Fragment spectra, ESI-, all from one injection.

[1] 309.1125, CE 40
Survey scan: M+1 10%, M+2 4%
vs (> 50 %): 146.0824 [C6H12NO3-], 309.1125 [C11H21N2O6S- precursor]
s (20–50 %): 217.1195 [C9H17N2O4-]
m (5–20 %): 64.9701 [HO2S-], 71.0501 [C4H7O-], 99.0451 [C5H7O2-], 220.0068
w (≤ 5 %): 67.0644, 87.0563 [C3H7N2O-], 121.9506, 278.6960, 290.2611
Assignment: C11H21N2O6S-; most likely C11H22N2O6S as [M-H]-. No structure assigned. RT = 145 s.
Possible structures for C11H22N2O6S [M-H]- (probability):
CC(C)(CO)C(O)C(=O)NCCC(=O)NCCS(=O)O (in silico), p=0.23
something else, p=0.77

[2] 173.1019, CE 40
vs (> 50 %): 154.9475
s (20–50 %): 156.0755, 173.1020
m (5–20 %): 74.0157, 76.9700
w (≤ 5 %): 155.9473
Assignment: Not annotated. RT = 149 s

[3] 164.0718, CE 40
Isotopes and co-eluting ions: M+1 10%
vs (> 50 %): 147.0453 [C9H7O2-], 164.0719 [C9H10NO2- precursor]
s (20–50 %): 72.0090 [C2H2NO2-]
w (≤ 5 %): 148.0488
Assignment: Phenylalanine, NC(Cc1ccccc1)C(=O)O; C9H11NO2, [M-H]-. No standard was run. Likely class: Carboxylic acids and derivatives. RT = 151 s.
Possible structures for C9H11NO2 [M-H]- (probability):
Phenylalanine, NC(Cc1ccccc1)C(=O)O, p=0.97
something else, p=0.03

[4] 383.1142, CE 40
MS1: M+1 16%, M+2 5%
vs (> 50 %): 134.0474 [C5H4N5- deprotonated adenine]
m (5–20 %): 383.1145 [C14H19N6O5S- precursor]
w (≤ 5 %): 86.9911 [C3H3OS-], 188.0390 [C7H10NO3S-]
Assignment: [M-H]- of S-adenosylhomocysteine (C14H20N6O5S); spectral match. Nc1ncnc2c1ncn2C1OC(CSCCC(N)C(=O)O)C(O)C1O. RT = 155 s

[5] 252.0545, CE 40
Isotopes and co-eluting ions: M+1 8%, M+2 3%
vs (> 50 %): 79.9573, 80.9651 [HO3S-], 220.0284 [C7H10NO5S-]
s (20–50 %): 150.0231 [C4H8NO3S-], 252.0546 [C8H14NO6S- precursor]
m (5–20 %): 106.9810 [C2H3O3S-], 112.0405 [C5H6NO2-]
w (≤ 5 %): 192.0340 [C6H10NO4S-]
Assignment: C8H14NO6S-; most likely C8H15NO6S as [M-H]-. No structure assigned. Likely class: Carboxylic acids and derivatives. RT = 165 s.
Possible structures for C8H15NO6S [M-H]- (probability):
COC(=O)C(C)N(CCS(=O)(=O)O)C(C)=O (in silico), p=0.10
COC(=O)C(C)N(C(C)=O)C(C)S(=O)(=O)O (in silico), p=0.03
something else, p=0.87

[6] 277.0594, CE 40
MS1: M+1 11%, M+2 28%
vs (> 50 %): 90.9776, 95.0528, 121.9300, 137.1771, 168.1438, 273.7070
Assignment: Unknown. RT = 168 s

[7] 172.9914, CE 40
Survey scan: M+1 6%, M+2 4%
vs (> 50 %): 93.0346 [C6H5O-], 172.9915 [C6H5O4S- precursor]
m (5–20 %): 79.9574, 154.9475
Assignment: Phenylsulfate, O=S(=O)(O)Oc1ccccc1; C6H6O4S, [M-H]-. No standard was run. RT = 175 s.
Possible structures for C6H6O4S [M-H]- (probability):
Phenylsulfate, O=S(=O)(O)Oc1ccccc1, p=0.91
something else, p=0.09

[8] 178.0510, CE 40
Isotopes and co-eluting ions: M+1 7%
vs (> 50 %): 134.0613 [C8H8NO-], 178.0511 [C9H8NO3- precursor]
m (5–20 %): 69.0754, 163.9481
Assignment: C9H8NO3-; most likely C9H9NO3 as [M-H]-. No structure assigned. RT = 177 s.
Possible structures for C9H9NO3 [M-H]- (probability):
4-Acetamidobenzoic acid, CC(=O)Nc1ccc(C(=O)O)cc1, p=0.34
Hippuric acid, O=C(O)CNC(=O)c1ccccc1, p=0.05
something else, p=0.61

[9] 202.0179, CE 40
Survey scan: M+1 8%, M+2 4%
vs (> 50 %): 94.0299 [C5H4NO-], 202.0181 [C7H8NO4S- precursor]
m (5–20 %): 79.9573, 80.9652 [HO3S-]
w (≤ 5 %): 66.0349, 106.9809 [C2H3O3S-]
Assignment: C7H8NO4S-; most likely C7H9NO4S as [M-H]-. No structure assigned. RT = 179 s

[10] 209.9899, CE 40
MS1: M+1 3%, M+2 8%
vs (> 50 %): 80.9652 [HO3S-]
s (20–50 %): 151.0751, 166.0987, 209.9900 [C5H8NO4S2- precursor]
m (5–20 %): 128.0178 [C5H6NOS-], 133.9918 [C3H4NO3S-]
w (≤ 5 %): 150.0672
Assignment: C5H8NO4S2-; most likely C5H9NO4S2 as [M-H]-. No structure assigned. RT = 179 s

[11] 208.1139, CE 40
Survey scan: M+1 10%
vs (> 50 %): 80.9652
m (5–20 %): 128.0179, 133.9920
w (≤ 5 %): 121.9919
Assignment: Unassigned. RT = 182 s

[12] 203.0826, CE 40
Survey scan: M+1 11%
vs (> 50 %): 116.0507 [C8H6N-], 203.0827 [C11H11N2O2- precursor]
s (20–50 %): 74.0247 [C2H4NO2- glycinate], 142.0664 [C10H8N-]
m (5–20 %): 72.0091 [C2H2NO2-], 159.0929 [C10H11N2-]
w (≤ 5 %): 130.0663 [C9H8N-], 186.0560 [C11H8NO2-]
Assignment: Putatively Tryptophan (C11H12N2O2, [M-H]-): NC(Cc1c[nH]c2ccccc12)C(=O)O. RT = 185 s

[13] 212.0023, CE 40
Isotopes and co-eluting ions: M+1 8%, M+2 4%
vs (> 50 %): 79.9574, 80.9652 [HO3S-], 212.0023 [C8H6NO4S- precursor]
s (20–50 %): 132.0456 [C8H6NO-]
m (5–20 %): 92.0506 [C6H6N-]
Assignment: C8H7NO4S, seen as [M-H]-. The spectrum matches Indoxyl sulfate, O=S(=O)(O)Oc1c[nH]c2ccccc12 (MSI level 2). RT = 186 s

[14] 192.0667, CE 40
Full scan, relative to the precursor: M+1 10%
vs (> 50 %): 74.0247 [C2H4NO2-]
w (≤ 5 %): 192.0667 [C10H10NO3- precursor]
Assignment: Composition C10H10NO3-; not identified further. RT = 202 s

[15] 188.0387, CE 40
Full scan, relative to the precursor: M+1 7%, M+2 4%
vs (> 50 %): 188.0387 [C7H10NO3S- precursor]
s (20–50 %): 79.9573
m (5–20 %): 80.0504 [C5H6N-], 80.9651 [HO3S-], 106.9809 [C2H3O3S-]
w (≤ 5 %): 141.8682, 159.8789
Assignment: C7H10NO3S-; most likely C7H11NO3S as [M-H]-. No structure assigned. RT = 204 s.
Possible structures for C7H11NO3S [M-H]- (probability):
O=S(=O)(O)CCN1C=CC=CC1, p=0.23
something else, p=0.77

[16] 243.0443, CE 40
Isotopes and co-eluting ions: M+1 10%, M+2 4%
vs (> 50 %): 124.0074 [C2H6NO3S-]
m (5–20 %): 79.9573
Assignment: Best ion formula, uncertain: C9H11N2O4S-. RT = 213 s

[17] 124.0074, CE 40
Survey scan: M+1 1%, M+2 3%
vs (> 50 %): 79.9573, 124.0075 [C2H6NO3S- precursor]
m (5–20 %): 94.0298
w (≤ 5 %): 82.0298, 106.9809 [C2H3O3S-]
Assignment: [M-H]- of C2H7NO3S: Taurine, NCCS(=O)(=O)O, or an isomer much like it. RT = 214 s.
Possible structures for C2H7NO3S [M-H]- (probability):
Taurine, NCCS(=O)(=O)O, p=0.48
something else, p=0.52

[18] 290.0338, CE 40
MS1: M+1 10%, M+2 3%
vs (> 50 %): 80.9652 [HO3S-], 290.0339 [C10H12NO7S- precursor]
m (5–20 %): 79.9573, 106.9809 [C2H3O3S-], 121.9919 [C2H4NO3S-], 247.0157
w (≤ 5 %): 85.0296 [C4H5O2-], 124.0076 [C2H6NO3S-], 136.0407, 164.0353
Assignment: C10H12NO7S-; most likely C10H13NO7S as [M-H]-. No structure assigned. RT = 221 s

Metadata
Source: Homo sapiens
Instrument: Thermo Q Exactive HF-X Orbitrap
Preparation in this study: Cells extracted with methanol:acetonitrile:water (2:2:1), dried, reconstituted in 50% methanol; UPLC BEH C18, positive and negative ESI, Q Exactive HF-X, full scan 70-1050 m/z with data-dependent MS/MS.
Sample: method: reversed phase C18, negative mode; material: monocytes (cultured cells); treatment: beta-glucan plus physiologic carbon sources; sample source: Cultured cells; chromatography: Reversed phase; ACQUITY UPLC BEH C18 (100 x 2.1mm,1.7um)
Title: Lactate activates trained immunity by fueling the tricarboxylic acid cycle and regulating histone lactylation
